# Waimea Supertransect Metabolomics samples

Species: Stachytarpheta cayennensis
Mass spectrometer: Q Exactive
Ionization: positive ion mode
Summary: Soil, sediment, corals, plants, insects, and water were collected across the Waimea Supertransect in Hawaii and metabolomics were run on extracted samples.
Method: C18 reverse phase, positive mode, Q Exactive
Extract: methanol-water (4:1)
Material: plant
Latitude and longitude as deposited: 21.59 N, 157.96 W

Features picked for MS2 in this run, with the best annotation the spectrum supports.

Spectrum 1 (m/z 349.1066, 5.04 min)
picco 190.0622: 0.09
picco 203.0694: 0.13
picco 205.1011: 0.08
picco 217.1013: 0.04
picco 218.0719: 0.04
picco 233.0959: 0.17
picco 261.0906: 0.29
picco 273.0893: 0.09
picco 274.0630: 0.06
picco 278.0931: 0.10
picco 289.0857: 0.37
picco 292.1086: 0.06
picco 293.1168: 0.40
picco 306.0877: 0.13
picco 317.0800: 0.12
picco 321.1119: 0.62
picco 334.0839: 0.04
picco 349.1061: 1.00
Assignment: Likely formula C21H16O5 ([M+H]+, ion C21H17O5+).
Peak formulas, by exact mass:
  190.0622: C11H10O3+•
  205.1011: C16H13+
  217.1013: C17H13+
  233.0959: C17H13O+
  261.0906: C18H13O2+
  274.0630: C18H10O3+•
  278.0931: C18H14O3+•
  289.0857: C19H13O3+
  293.1168: C19H17O3+
  321.1119: C20H17O4+
  349.1061: precursor

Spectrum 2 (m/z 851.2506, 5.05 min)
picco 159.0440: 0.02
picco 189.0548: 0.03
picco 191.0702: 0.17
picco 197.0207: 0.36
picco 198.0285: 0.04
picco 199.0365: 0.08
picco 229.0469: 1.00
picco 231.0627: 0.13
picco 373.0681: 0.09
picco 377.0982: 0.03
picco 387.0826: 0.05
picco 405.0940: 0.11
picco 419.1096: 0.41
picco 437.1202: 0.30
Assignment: Ion formula C44H44NaO16+; adduct and structure open. Likely class: Tetralins.
Peak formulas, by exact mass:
  191.0702: C11H11O3+
  197.0207: C10H6NaO3+
  199.0365: C10H8NaO3+
  229.0469: C11H10NaO4+
  231.0627: C11H12NaO4+
  373.0681: C20H14NaO6+
  405.0940: C21H18NaO7+
  419.1096: C22H20NaO7+
  437.1202: C22H22NaO8+

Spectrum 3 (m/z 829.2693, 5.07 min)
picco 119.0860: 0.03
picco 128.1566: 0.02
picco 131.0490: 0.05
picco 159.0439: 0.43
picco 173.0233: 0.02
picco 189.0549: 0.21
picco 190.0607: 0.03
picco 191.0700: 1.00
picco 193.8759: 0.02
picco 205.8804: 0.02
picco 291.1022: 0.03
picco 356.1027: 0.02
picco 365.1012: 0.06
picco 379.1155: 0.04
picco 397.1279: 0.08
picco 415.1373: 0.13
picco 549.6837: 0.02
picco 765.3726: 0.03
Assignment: Ion formula C44H45O16+; adduct and structure open. Another ion of the same compound would help confirm this.
Peak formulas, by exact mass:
  131.0490: C9H7O+
  159.0439: C10H7O2+
  189.0549: C11H9O3+
  191.0700: C11H11O3+
  397.1279: C22H21O7+
